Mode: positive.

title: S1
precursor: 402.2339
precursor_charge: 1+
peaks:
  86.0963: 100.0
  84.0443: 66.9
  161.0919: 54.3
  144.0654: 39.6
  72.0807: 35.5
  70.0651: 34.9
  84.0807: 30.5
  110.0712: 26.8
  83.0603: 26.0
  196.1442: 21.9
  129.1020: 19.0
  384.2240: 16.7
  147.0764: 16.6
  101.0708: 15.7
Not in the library, but it fragments like glutaminylleucyllysine (CC(C)CC(NC(=O)C(N)CCC(N)=O)C(=O)NC(CCCCN)C(=O)O) offset by +13.9793 = +O -H2. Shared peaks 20, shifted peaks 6. So [M+H]+ of C17H31N5O6. Treat the relationship as a lead only. RT = 93 s.
Annotated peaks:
  384.2240: C17H30N5O5+ (loss of H2O)
  196.1442: C10H18N3O+
  161.0919: C6H13N2O3+
  147.0764: C5H11N2O3+
  144.0654: C6H10NO3+
  129.1020: C6H13N2O+
  110.0712: C5H8N3+
  101.0708: C4H9N2O+
  86.0963: C5H12N+
  84.0807: C5H10N+
  84.0443: C4H6NO+
  83.0603: C4H7N2+
  72.0807: C4H10N+
  70.0651: C4H8N+

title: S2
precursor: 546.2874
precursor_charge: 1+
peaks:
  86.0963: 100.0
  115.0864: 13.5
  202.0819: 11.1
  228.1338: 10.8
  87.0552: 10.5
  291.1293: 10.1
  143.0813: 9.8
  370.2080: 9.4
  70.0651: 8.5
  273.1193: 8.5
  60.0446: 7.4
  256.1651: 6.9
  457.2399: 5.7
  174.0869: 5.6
Likely formula C22H39N7O9 ([M+H]+, ion C22H40N7O9+). Likely class: Polypeptides. RT = 72 s.
Annotated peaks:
  457.2399: C19H33N6O7+ (loss of C3H7NO2)
  370.2080: C16H28N5O5+
  291.1293: C10H19N4O6+
  273.1193: C10H17N4O5+
  256.1651: C12H22N3O3+
  228.1338: C10H18N3O3+
  202.0819: C7H12N3O4+
  174.0869: C6H12N3O3+
  143.0813: C6H11N2O2+
  115.0864: C5H11N2O+
  87.0552: C3H7N2O+
  86.0963: C5H12N+
  70.0651: C4H8N+
  60.0446: C2H6NO+
Ranked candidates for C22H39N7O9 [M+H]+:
  CC(C)CC(NC(=O)C(C)NC(=O)C(C)N)C(=O)NC(CC(N)=O)C(=O)NC(CO)C(=O)NC(C)C(=O)O (in silico) 14%
  not listed 86%

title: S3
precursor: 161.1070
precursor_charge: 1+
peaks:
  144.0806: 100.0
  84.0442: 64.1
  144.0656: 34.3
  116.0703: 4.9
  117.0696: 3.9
Composition C10H13N2+; not identified further. Another ion of the same compound would help confirm this. RT = 70 s.
Annotated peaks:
  144.0806: C10H10N+ (loss of NH3)

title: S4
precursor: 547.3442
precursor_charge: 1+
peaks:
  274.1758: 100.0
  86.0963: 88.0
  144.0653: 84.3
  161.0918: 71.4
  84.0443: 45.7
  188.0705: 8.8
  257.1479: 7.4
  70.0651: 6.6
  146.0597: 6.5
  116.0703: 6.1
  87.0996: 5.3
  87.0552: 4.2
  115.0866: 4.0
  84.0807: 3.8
Composition C24H47N6O8+; not identified further. Likely class: Carboxylic acids and derivatives. RT = 60 s.
Annotated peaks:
  274.1758: C12H24N3O4+
  188.0705: C11H10NO2+
  161.0918: C6H13N2O3+
  146.0597: C9H8NO+
  144.0653: C6H10NO3+
  116.0703: C5H10NO2+
  87.0552: C3H7N2O+
  86.0963: C5H12N+
  84.0443: C4H6NO+
  70.0651: C4H8N+

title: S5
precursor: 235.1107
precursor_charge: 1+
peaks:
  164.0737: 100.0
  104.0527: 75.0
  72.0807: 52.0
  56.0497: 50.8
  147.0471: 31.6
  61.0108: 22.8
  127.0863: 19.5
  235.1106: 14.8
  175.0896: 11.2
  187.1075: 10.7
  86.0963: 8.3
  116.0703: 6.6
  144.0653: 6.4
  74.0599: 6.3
Likely formula C9H18N2O3S ([M+H]+, ion C9H19N2O3S+). Likely class: Carboxylic acids and derivatives. RT = 66 s.
Annotated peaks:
  235.1106: C9H19N2O3S+ precursor
  187.1075: C8H15N2O3+ (loss of CH4S)
  175.0896: C7H15N2OS+ (loss of C2H4O2)
  164.0737: C6H14NO2S+ (loss of C3H5NO)
  147.0471: C6H11O2S+ (loss of C3H8N2O)
  144.0653: C6H10NO3+ (loss of C3H9NS)
  127.0863: C6H11N2O+
  116.0703: C5H10NO2+
  104.0527: C4H10NS+
  86.0963: C5H12N+
  74.0599: C3H8NO+
  72.0807: C4H10N+
  61.0108: C2H5S+
  56.0497: C3H6N+
Ranked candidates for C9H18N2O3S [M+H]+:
  COC(=O)C(CCSC)NC(=O)C(C)N (in silico) 20%
  not listed 80%

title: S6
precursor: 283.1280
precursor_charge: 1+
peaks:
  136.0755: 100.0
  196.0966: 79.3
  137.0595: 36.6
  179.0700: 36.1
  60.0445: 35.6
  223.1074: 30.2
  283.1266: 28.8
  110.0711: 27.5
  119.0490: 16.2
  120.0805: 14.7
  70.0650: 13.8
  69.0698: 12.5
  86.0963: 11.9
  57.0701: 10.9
Likely formula C13H18N2O5 ([M+H]+, ion C13H19N2O5+). Likely class: Carboxylic acids and derivatives. RT = 88 s.
Annotated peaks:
  283.1266: C13H19N2O5+ precursor
  223.1074: C11H15N2O3+ (loss of C2H4O2)
  196.0966: C10H14NO3+ (loss of C3H5NO2)
  179.0700: C10H11O3+
  137.0595: C8H9O2+
  136.0755: C8H10NO+
  120.0805: C8H10N+
  119.0490: C8H7O+
  86.0963: C5H12N+
  70.0650: C4H8N+
  69.0698: C5H9+
  60.0445: C2H6NO+
  57.0701: C4H9+
Ranked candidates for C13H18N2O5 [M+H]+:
  COC(=O)C(Cc1ccc(O)cc1)NC(=O)C(N)CO (in silico) 22%
  not listed 78%

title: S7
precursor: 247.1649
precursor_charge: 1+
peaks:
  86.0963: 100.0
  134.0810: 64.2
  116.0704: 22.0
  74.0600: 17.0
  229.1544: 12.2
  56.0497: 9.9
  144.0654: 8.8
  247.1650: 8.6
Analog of Leu-Glu (CC(C)CC(N)C(=O)NC(CCC(=O)O)C(=O)O); mass difference -13.9793, +H2 -O. (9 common, 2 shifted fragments) Likely C11H22N2O4, observed as [M+H]+. The formula is firmer than the structure. RT = 99 s.
Annotated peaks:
  247.1650: C11H23N2O4+ precursor
  229.1544: C11H21N2O3+ (loss of H2O)
  134.0810: C5H12NO3+
  116.0704: C5H10NO2+
  86.0963: C5H12N+

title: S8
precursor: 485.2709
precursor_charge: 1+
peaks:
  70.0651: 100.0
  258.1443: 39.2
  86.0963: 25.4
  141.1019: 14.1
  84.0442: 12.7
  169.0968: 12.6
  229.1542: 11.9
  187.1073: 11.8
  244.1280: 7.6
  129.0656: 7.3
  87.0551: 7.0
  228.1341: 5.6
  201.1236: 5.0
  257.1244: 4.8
Composition C21H37N6O7+; not identified further. Likely class: Polypeptides. RT = 104 s.
Annotated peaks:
  258.1443: C11H20N3O4+
  257.1244: C10H17N4O4+
  244.1280: C10H18N3O4+
  229.1542: C11H21N2O3+
  228.1341: C10H18N3O3+
  201.1236: C9H17N2O3+
  187.1073: C8H15N2O3+
  169.0968: C8H13N2O2+
  141.1019: C7H13N2O+
  129.0656: C5H9N2O2+
  87.0551: C3H7N2O+
  86.0963: C5H12N+
  84.0442: C4H6NO+
  70.0651: C4H8N+

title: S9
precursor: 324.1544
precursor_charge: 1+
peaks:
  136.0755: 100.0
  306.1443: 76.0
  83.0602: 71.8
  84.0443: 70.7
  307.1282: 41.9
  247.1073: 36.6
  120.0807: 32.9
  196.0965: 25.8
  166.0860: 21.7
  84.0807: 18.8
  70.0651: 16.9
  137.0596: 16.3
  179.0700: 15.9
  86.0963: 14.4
Likely formula C15H21N3O5 ([M+H]+, ion C15H22N3O5+). Likely class: Carboxylic acids and derivatives. RT = 90 s.
Annotated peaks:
  307.1282: C15H19N2O5+ (loss of NH3)
  306.1443: C15H20N3O4+ (loss of H2O)
  247.1073: C13H15N2O3+ (loss of C2H7NO2)
  196.0965: C10H14NO3+
  179.0700: C10H11O3+
  166.0860: C9H12NO2+
  137.0596: C8H9O2+
  136.0755: C8H10NO+
  120.0807: C8H10N+
  86.0963: C5H12N+
  84.0807: C5H10N+
  84.0443: C4H6NO+
  83.0602: C4H7N2+
  70.0651: C4H8N+
Ranked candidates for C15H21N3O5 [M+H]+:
  COC(=O)C(Cc1ccc(O)cc1)NC(=O)C(N)CCC(N)=O (in silico) 22%
  not listed 78%

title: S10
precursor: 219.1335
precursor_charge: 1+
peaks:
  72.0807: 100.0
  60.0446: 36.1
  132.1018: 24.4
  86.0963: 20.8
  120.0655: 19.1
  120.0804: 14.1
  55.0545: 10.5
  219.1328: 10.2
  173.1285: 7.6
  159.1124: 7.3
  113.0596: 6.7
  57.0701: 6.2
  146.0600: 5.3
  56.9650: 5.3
Composition C9H19N2O4+; not identified further. Likely class: Carboxylic acids and derivatives. RT = 57 s.
Annotated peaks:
  219.1328: C9H19N2O4+ precursor
  173.1285: C8H17N2O2+ (loss of CH2O2)
  159.1124: C7H15N2O2+ (loss of C2H4O2)
  132.1018: C6H14NO2+ (loss of C3H5NO2)
  120.0804: C8H10N+ (loss of CH9NO4)
  120.0655: C4H10NO3+ (loss of C5H9NO)
  113.0596: C6H9O2+
  86.0963: C5H12N+
  72.0807: C4H10N+
  60.0446: C2H6NO+
  57.0701: C4H9+
  55.0545: C4H7+

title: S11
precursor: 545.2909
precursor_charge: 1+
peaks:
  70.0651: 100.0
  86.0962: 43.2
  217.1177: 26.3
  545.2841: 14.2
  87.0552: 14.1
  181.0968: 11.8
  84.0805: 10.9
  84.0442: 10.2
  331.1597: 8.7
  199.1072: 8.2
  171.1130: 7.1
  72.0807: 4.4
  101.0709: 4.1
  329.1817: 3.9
Likely formula C23H40N6O9 ([M+H]+, ion C23H41N6O9+). Likely class: Polypeptides. RT = 94 s.
Annotated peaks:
  331.1597: C13H23N4O6+
  217.1177: C9H17N2O4+
  199.1072: C9H15N2O3+
  181.0968: C9H13N2O2+
  171.1130: C8H15N2O2+
  101.0709: C4H9N2O+
  87.0552: C3H7N2O+
  86.0962: C5H12N+
  84.0805: C5H10N+
  84.0442: C4H6NO+
  72.0807: C4H10N+
  70.0651: C4H8N+

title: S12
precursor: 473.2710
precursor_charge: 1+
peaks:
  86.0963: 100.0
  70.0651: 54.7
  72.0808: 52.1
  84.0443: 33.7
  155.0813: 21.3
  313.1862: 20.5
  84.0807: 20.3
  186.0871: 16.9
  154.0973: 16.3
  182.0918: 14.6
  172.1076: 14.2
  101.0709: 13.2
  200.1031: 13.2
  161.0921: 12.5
Likely formula C20H36N6O7 ([M+H]+, ion C20H37N6O7+). Likely class: Polypeptides. RT = 92 s.
Annotated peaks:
  313.1862: C14H25N4O4+
  200.1031: C8H14N3O3+
  186.0871: C7H12N3O3+
  182.0918: C8H12N3O2+
  172.1076: C7H14N3O2+
  161.0921: C6H13N2O3+
  155.0813: C7H11N2O2+
  154.0973: C7H12N3O+
  101.0709: C4H9N2O+
  86.0963: C5H12N+
  84.0807: C5H10N+
  84.0443: C4H6NO+
  72.0808: C4H10N+
  70.0651: C4H8N+
Ranked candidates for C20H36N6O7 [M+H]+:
  CCC(C)C(NC(=O)C(C)NC(=O)C(N)CCC(N)=O)C(=O)NC(C)C(=O)NC(C)C(=O)O (in silico) 17%
  not listed 83%

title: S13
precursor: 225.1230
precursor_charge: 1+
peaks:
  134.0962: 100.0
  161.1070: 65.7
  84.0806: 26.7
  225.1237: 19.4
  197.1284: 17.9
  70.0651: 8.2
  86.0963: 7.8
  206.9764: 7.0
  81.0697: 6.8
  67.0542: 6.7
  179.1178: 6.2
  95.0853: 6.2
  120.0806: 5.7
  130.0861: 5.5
Composition C11H17N2O3+; not identified further. RT = 94 s.
Annotated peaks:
  225.1237: C11H17N2O3+ precursor
  197.1284: C10H17N2O2+ (loss of CO)
  179.1178: C10H15N2O+ (loss of CH2O2)
  161.1070: C10H13N2+ (loss of CH2O2 + H2O)
  134.0962: C9H12N+ (loss of C2H5NO3)
  130.0861: C6H12NO2+ (loss of C5H5NO)
  120.0806: C8H10N+
  95.0853: C7H11+
  86.0963: C5H12N+
  84.0806: C5H10N+
  81.0697: C6H9+
  70.0651: C4H8N+
  67.0542: C5H7+

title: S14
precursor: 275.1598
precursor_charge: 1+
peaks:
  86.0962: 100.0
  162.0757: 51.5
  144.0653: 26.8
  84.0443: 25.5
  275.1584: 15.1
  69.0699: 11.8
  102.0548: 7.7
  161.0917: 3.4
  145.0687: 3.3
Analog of Leu-Glu (CC(C)CC(N)C(=O)NC(CCC(=O)O)C(=O)O); mass difference +14.0157, +CH2. (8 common, 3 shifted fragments) Ion C12H23N2O5+, neutral C12H22N2O5. Reads as one more CH2 (methylated form or homolog). Treat the relationship as a lead only. RT = 99 s.
Annotated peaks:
  275.1584: C12H23N2O5+ precursor
  162.0757: C6H12NO4+
  161.0917: C6H13N2O3+
  144.0653: C6H10NO3+
  102.0548: C4H8NO2+
  86.0962: C5H12N+
  84.0443: C4H6NO+
  69.0699: C5H9+

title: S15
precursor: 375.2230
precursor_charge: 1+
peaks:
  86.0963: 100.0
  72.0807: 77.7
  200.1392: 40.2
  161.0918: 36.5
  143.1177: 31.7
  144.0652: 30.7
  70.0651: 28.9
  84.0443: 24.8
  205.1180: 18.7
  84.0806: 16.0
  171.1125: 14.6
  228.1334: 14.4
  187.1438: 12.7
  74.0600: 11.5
Likely formula C16H30N4O6 ([M+H]+, ion C16H31N4O6+). RT = 110 s.
Annotated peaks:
  228.1334: C10H18N3O3+
  205.1180: C8H17N2O4+
  200.1392: C9H18N3O2+
  187.1438: C9H19N2O2+
  171.1125: C8H15N2O2+
  161.0918: C6H13N2O3+
  144.0652: C6H10NO3+
  143.1177: C7H15N2O+
  86.0963: C5H12N+
  84.0806: C5H10N+
  84.0443: C4H6NO+
  74.0600: C3H8NO+
  72.0807: C4H10N+
  70.0651: C4H8N+

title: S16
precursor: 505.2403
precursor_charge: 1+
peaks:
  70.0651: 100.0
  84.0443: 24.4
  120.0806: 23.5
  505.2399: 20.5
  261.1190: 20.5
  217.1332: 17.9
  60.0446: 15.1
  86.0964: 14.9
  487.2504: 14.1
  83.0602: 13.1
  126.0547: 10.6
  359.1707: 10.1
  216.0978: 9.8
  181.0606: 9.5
Likely formula C23H32N6O7 ([M+H]+, ion C23H33N6O7+). Likely class: Polypeptides. RT = 64 s.
Annotated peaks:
  505.2399: C23H33N6O7+ precursor
  359.1707: C18H23N4O4+
  261.1190: C9H17N4O5+
  217.1332: C13H17N2O+
  216.0978: C8H14N3O4+
  181.0606: C8H9N2O3+
  126.0547: C6H8NO2+
  120.0806: C8H10N+
  86.0964: C5H12N+
  84.0443: C4H6NO+
  83.0602: C4H7N2+
  70.0651: C4H8N+
  60.0446: C2H6NO+
Ranked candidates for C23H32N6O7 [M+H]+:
  NC(=O)CCC(NC(=O)C(CC(N)=O)NC(=O)C(Cc1ccccc1)NC(=O)C1CCCN1)C(=O)O (in silico) 19%
  not listed 81%

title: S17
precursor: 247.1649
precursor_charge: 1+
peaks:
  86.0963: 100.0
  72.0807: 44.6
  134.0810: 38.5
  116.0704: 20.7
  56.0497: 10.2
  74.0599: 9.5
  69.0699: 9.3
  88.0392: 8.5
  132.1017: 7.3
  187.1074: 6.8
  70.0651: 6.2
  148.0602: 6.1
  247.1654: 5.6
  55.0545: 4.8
Composition C11H23N2O4+; not identified further. Likely class: Carboxylic acids and derivatives. RT = 64 s.
Annotated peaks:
  247.1654: C11H23N2O4+ precursor
  187.1074: C8H15N2O3+ (loss of C3H8O)
  148.0602: C5H10NO4+ (loss of C6H13N)
  134.0810: C5H12NO3+
  132.1017: C6H14NO2+
  116.0704: C5H10NO2+
  88.0392: C3H6NO2+
  86.0963: C5H12N+
  74.0599: C3H8NO+
  72.0807: C4H10N+
  70.0651: C4H8N+
  69.0699: C5H9+
  56.0497: C3H6N+
  55.0545: C4H7+

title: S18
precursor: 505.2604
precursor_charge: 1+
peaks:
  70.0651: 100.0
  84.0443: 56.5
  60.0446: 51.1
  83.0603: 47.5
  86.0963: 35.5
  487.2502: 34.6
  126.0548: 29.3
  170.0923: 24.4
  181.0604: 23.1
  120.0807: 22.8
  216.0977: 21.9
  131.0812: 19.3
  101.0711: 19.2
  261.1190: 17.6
Likely formula C20H36N6O9 ([M+H]+, ion C20H37N6O9+). RT = 69 s.
Annotated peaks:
  487.2502: C20H35N6O8+ (loss of H2O)
  261.1190: C9H17N4O5+
  216.0977: C8H14N3O4+
  181.0604: C8H9N2O3+
  170.0923: C7H12N3O2+
  131.0812: C5H11N2O2+
  126.0548: C6H8NO2+
  120.0807: C8H10N+
  101.0711: C4H9N2O+
  86.0963: C5H12N+
  84.0443: C4H6NO+
  83.0603: C4H7N2+
  70.0651: C4H8N+
  60.0446: C2H6NO+
Ranked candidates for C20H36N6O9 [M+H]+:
  CC(C)CC(NC(=O)C(C)NC(=O)C(CO)NC(=O)C(CO)NC(=O)C(N)CCC(N)=O)C(=O)O (in silico) 15%
  not listed 85%

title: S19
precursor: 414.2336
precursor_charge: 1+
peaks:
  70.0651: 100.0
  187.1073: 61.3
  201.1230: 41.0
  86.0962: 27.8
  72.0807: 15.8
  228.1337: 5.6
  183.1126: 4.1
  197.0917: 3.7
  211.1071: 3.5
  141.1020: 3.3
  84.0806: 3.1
Likely formula C18H31N5O6 ([M+H]+, ion C18H32N5O6+). Likely class: Polypeptides. RT = 65 s.
Annotated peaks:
  228.1337: C10H18N3O3+
  201.1230: C9H17N2O3+
  187.1073: C8H15N2O3+
  183.1126: C9H15N2O2+
  86.0962: C5H12N+
  72.0807: C4H10N+
  70.0651: C4H8N+
Ranked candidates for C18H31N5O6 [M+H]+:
  CC(C)CC(N)C(=O)NC(CC(N)=O)C(=O)N1CCCC1C(=O)NC(C)C(=O)O (in silico) 11%
  CCC(C)C(N)C(=O)NC(CC(N)=O)C(=O)N1CCCC1C(=O)NC(C)C(=O)O (in silico) 5%
  not listed 84%

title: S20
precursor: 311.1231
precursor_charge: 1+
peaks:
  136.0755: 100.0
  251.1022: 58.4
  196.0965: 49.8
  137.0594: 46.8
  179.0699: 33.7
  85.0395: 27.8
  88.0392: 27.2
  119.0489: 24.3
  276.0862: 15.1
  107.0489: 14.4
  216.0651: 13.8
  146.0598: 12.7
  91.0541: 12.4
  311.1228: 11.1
Composition C14H19N2O6+; not identified further. Likely class: Carboxylic acids and derivatives. RT = 99 s.
Annotated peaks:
  311.1228: C14H19N2O6+ precursor
  276.0862: C14H14NO5+ (loss of H2O + NH3)
  251.1022: C12H15N2O4+ (loss of C2H4O2)
  216.0651: C12H10NO3+ (loss of C2H9NO3)
  196.0965: C10H14NO3+
  179.0699: C10H11O3+
  146.0598: C9H8NO+
  137.0594: C8H9O2+
  136.0755: C8H10NO+
  119.0489: C8H7O+
  107.0489: C7H7O+
  91.0541: C7H7+
  88.0392: C3H6NO2+
  85.0395: C3H5N2O+

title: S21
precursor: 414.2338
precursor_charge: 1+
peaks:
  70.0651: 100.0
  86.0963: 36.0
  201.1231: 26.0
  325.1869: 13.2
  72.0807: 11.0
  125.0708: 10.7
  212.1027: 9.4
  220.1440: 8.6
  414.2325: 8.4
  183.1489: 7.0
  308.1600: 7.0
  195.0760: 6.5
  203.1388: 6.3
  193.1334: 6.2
Likely formula C18H31N5O6 ([M+H]+, ion C18H32N5O6+). Likely class: Polypeptides. RT = 98 s.
Annotated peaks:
  414.2325: C18H32N5O6+ precursor
  325.1869: C15H25N4O4+ (loss of C3H7NO2)
  308.1600: C15H22N3O4+
  220.1440: C12H18N3O+
  212.1027: C9H14N3O3+
  203.1388: C9H19N2O3+
  201.1231: C9H17N2O3+
  195.0760: C9H11N2O3+
  193.1334: C11H17N2O+
  183.1489: C10H19N2O+
  125.0708: C6H9N2O+
  86.0963: C5H12N+
  72.0807: C4H10N+
  70.0651: C4H8N+
Ranked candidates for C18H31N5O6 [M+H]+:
  CCC(C)C(NC(=O)C1CCCN1C(=O)C(N)CC(N)=O)C(=O)NC(C)C(=O)O (in silico) 8%
  CC(C)CC(NC(=O)C1CCCN1C(=O)C(N)CC(N)=O)C(=O)NC(C)C(=O)O (in silico) 7%
  not listed 85%

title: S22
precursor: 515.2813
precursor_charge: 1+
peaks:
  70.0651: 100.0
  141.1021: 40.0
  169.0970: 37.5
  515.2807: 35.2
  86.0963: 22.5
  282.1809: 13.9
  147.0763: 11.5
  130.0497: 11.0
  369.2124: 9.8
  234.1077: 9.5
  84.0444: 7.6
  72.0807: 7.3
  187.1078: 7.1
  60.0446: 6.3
Likely formula C22H38N6O8 ([M+H]+, ion C22H39N6O8+). Likely class: Polypeptides. RT = 85 s.
Annotated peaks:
  515.2807: C22H39N6O8+ precursor
  369.2124: C17H29N4O5+
  282.1809: C14H24N3O3+
  234.1077: C8H16N3O5+
  187.1078: C8H15N2O3+
  169.0970: C8H13N2O2+
  147.0763: C5H11N2O3+
  141.1021: C7H13N2O+
  130.0497: C5H8NO3+
  86.0963: C5H12N+
  84.0444: C4H6NO+
  72.0807: C4H10N+
  70.0651: C4H8N+
  60.0446: C2H6NO+
Ranked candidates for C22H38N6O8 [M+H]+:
  CC(C)CC(NC(=O)C(C)NC(=O)C1CCCN1)C(=O)NC(CO)C(=O)NC(CCC(N)=O)C(=O)O (in silico) 15%
  not listed 85%

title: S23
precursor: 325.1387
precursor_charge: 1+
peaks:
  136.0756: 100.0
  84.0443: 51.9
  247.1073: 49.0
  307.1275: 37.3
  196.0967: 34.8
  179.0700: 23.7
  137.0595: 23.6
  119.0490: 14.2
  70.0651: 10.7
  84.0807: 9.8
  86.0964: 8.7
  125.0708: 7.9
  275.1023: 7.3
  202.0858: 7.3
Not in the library, but it fragments like alpha-Glutamyl-Tyrosine (NC(CCC(=O)O)C(O)=NC(Cc1ccc(O)cc1)C(=O)O) offset by +14.0157 = +CH2. 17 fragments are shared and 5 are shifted. Ion C15H21N2O6+, neutral C15H20N2O6. Treat the relationship as a lead only. RT = 113 s.
Annotated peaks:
  307.1275: C15H19N2O5+ (loss of H2O)
  247.1073: C13H15N2O3+ (loss of C2H6O3)
  202.0858: C12H12NO2+
  196.0967: C10H14NO3+
  179.0700: C10H11O3+
  137.0595: C8H9O2+
  136.0756: C8H10NO+
  119.0490: C8H7O+
  86.0964: C5H12N+
  84.0807: C5H10N+
  84.0443: C4H6NO+

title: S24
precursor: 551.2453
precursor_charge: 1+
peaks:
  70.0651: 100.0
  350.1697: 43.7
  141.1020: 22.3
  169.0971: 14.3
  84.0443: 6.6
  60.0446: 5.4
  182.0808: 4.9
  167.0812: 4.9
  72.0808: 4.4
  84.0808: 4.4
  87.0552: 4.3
Likely formula C24H34N6O9 ([M+H]+, ion C24H35N6O9+). Likely class: Polypeptides. RT = 100 s.
Annotated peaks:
  350.1697: C17H24N3O5+
  182.0808: C9H12NO3+
  169.0971: C8H13N2O2+
  167.0812: C8H11N2O2+
  141.1020: C7H13N2O+
  87.0552: C3H7N2O+
  84.0808: C5H10N+
  84.0443: C4H6NO+
  72.0808: C4H10N+
  70.0651: C4H8N+
  60.0446: C2H6NO+

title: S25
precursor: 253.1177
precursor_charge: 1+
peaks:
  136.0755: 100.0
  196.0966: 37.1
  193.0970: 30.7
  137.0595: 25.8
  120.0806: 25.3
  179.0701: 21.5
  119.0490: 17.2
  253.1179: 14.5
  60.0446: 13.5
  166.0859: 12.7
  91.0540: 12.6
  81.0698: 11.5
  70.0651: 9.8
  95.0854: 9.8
Likely formula C12H16N2O4 ([M+H]+, ion C12H17N2O4+). Likely class: Carboxylic acids and derivatives. RT = 70 s.
Annotated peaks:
  253.1179: C12H17N2O4+ precursor
  196.0966: C10H14NO3+ (loss of C2H3NO)
  193.0970: C10H13N2O2+ (loss of C2H4O2)
  179.0701: C10H11O3+ (loss of C2H6N2O)
  166.0859: C9H12NO2+ (loss of C3H5NO2)
  137.0595: C8H9O2+
  136.0755: C8H10NO+
  120.0806: C8H10N+
  119.0490: C8H7O+
  95.0854: C7H11+
  91.0540: C7H7+
  81.0698: C6H9+
  70.0651: C4H8N+
  60.0446: C2H6NO+

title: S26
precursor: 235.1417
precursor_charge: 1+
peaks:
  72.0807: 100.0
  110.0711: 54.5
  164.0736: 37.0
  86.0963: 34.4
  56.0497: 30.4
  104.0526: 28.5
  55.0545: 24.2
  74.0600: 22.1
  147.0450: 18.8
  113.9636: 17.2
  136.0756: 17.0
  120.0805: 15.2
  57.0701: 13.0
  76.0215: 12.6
Composition C11H20N2NaO2+; not identified further. Another ion of the same compound would help confirm this. RT = 80 s.
Annotated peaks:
  136.0756: C8H10NO+ (loss of C3H10NNaO)
  120.0805: C8H10N+
  86.0963: C5H12N+
  74.0600: C3H8NO+
  72.0807: C4H10N+
  57.0701: C4H9+
  56.0497: C3H6N+
  55.0545: C4H7+

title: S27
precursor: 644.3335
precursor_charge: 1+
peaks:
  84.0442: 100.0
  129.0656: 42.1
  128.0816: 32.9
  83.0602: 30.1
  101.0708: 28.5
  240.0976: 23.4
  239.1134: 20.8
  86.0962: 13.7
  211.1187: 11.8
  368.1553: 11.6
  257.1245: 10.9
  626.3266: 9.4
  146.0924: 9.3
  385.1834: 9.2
Likely formula C26H45N9O10 ([M+H]+, ion C26H46N9O10+). Likely class: Carboxylic acids and derivatives. RT = 69 s.
Annotated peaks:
  626.3266: C26H44N9O9+ (loss of H2O)
  240.0976: C10H14N3O4+
  239.1134: C10H15N4O3+
  211.1187: C9H15N4O2+
  146.0924: C5H12N3O2+
  129.0656: C5H9N2O2+
  128.0816: C5H10N3O+
  101.0708: C4H9N2O+
  86.0962: C5H12N+
  84.0442: C4H6NO+
  83.0602: C4H7N2+
Ranked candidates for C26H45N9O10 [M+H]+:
  CC(C)CC(NC(=O)C(CCC(N)=O)NC(=O)C(CCC(N)=O)NC(=O)C(CCC(N)=O)NC(=O)C(N)CCC(N)=O)C(=O)O (in silico) 19%
  not listed 81%

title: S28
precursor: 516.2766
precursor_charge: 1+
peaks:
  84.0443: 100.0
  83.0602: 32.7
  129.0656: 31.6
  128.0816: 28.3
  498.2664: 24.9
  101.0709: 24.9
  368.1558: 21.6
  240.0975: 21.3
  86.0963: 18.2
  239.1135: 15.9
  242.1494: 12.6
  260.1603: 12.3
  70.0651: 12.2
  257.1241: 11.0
Likely formula C21H37N7O8 ([M+H]+, ion C21H38N7O8+). Likely class: Polypeptides. RT = 73 s.
Annotated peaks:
  498.2664: C21H36N7O7+ (loss of H2O)
  368.1558: C15H22N5O6+
  260.1603: C11H22N3O4+
  257.1241: C10H17N4O4+
  242.1494: C11H20N3O3+
  240.0975: C10H14N3O4+
  239.1135: C10H15N4O3+
  129.0656: C5H9N2O2+
  128.0816: C5H10N3O+
  101.0709: C4H9N2O+
  86.0963: C5H12N+
  84.0443: C4H6NO+
  83.0602: C4H7N2+
  70.0651: C4H8N+
Ranked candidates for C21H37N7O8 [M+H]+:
  CC(C)CC(NC(=O)C(CCC(N)=O)NC(=O)C(CCC(N)=O)NC(=O)C(N)CCC(N)=O)C(=O)O (in silico) 7%
  CCC(C)C(NC(=O)C(CCC(N)=O)NC(=O)C(CCC(N)=O)NC(=O)C(N)CCC(N)=O)C(=O)O (in silico) 5%
  not listed 88%

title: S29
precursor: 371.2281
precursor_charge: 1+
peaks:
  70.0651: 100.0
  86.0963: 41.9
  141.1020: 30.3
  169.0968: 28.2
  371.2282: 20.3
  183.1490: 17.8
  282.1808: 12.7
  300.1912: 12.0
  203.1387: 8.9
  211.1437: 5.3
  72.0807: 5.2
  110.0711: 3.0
Likely formula C17H30N4O5 ([M+H]+, ion C17H31N4O5+). Likely class: Polypeptides. RT = 91 s.
Annotated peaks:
  371.2282: C17H31N4O5+ precursor
  300.1912: C14H26N3O4+ (loss of C3H5NO)
  282.1808: C14H24N3O3+ (loss of C3H7NO2)
  211.1437: C11H19N2O2+
  203.1387: C9H19N2O3+
  183.1490: C10H19N2O+
  169.0968: C8H13N2O2+
  141.1020: C7H13N2O+
  86.0963: C5H12N+
  72.0807: C4H10N+
  70.0651: C4H8N+
Ranked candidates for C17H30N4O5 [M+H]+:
  CCC(C)C(NC(=O)C1CCCN1C(=O)C(C)N)C(=O)NC(C)C(=O)O (in silico) 19%
  not listed 81%

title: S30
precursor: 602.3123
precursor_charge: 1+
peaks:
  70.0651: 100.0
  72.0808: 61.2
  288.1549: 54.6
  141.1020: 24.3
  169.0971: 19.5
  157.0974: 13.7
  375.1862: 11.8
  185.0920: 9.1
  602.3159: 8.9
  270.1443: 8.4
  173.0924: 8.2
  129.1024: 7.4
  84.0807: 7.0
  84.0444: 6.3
Likely formula C25H43N7O10 ([M+H]+, ion C25H44N7O10+). Likely class: Polypeptides. RT = 78 s.
Annotated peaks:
  602.3159: C25H44N7O10+ precursor
  375.1862: C15H27N4O7+
  288.1549: C12H22N3O5+
  270.1443: C12H20N3O4+
  185.0920: C8H13N2O3+
  173.0924: C7H13N2O3+
  169.0971: C8H13N2O2+
  157.0974: C7H13N2O2+
  141.1020: C7H13N2O+
  129.1024: C6H13N2O+
  84.0807: C5H10N+
  84.0444: C4H6NO+
  72.0808: C4H10N+
  70.0651: C4H8N+

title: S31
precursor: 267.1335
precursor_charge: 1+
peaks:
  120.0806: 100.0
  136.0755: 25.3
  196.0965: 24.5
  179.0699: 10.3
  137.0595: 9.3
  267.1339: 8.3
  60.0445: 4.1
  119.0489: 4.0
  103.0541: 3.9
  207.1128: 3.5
Composition C13H19N2O4+; not identified further. Likely class: Carboxylic acids and derivatives. RT = 109 s.
Annotated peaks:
  267.1339: C13H19N2O4+ precursor
  196.0965: C10H14NO3+ (loss of C3H5NO)
  179.0699: C10H11O3+ (loss of C3H8N2O)
  137.0595: C8H9O2+
  136.0755: C8H10NO+
  120.0806: C8H10N+
  119.0489: C8H7O+
  60.0445: C2H6NO+

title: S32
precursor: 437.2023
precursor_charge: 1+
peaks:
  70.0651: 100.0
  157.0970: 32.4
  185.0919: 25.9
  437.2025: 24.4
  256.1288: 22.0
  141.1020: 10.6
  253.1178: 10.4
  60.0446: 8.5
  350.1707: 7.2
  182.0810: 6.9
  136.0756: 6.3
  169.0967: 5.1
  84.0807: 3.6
Likely formula C20H28N4O7 ([M+H]+, ion C20H29N4O7+). Likely class: Polypeptides. RT = 82 s.
Annotated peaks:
  437.2025: C20H29N4O7+ precursor
  350.1707: C17H24N3O5+ (loss of C3H5NO2)
  256.1288: C11H18N3O4+
  253.1178: C12H17N2O4+
  185.0919: C8H13N2O3+
  182.0810: C9H12NO3+
  169.0967: C8H13N2O2+
  157.0970: C7H13N2O2+
  141.1020: C7H13N2O+
  136.0756: C8H10NO+
  70.0651: C4H8N+
  60.0446: C2H6NO+
Ranked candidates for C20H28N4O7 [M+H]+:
  CC(NC(=O)C1CCCN1C(=O)C(N)CO)C(=O)NC(Cc1ccc(O)cc1)C(=O)O (in silico) 22%
  not listed 78%

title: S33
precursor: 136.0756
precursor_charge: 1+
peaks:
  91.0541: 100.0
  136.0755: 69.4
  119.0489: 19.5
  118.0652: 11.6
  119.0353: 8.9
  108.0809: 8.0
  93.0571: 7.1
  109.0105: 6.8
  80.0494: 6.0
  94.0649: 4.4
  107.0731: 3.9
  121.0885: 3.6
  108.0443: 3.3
Composition C8H10NO+; not identified further. Likely class: Benzene and substituted derivatives. RT = 86 s.
Annotated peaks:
  136.0755: C8H10NO+ precursor
  119.0489: C8H7O+ (loss of NH3)
  118.0652: C8H8N+ (loss of H2O)
  108.0809: C7H10N+ (loss of CO)
  94.0649: C6H8N+ (loss of C2H2O)
  91.0541: C7H7+ (loss of CH3NO)
  80.0494: C5H6N+ (loss of C3H4O)

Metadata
Species: Mus musculus
Mass spectrometer: Q Exactive
Study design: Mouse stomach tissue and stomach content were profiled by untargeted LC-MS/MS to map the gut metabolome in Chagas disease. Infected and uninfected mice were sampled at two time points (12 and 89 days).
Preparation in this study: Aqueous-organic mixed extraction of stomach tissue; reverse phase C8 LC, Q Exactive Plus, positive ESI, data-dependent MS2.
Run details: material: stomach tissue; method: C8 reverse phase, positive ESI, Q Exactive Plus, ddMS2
Dataset: Mice GIMap Stomach Positive
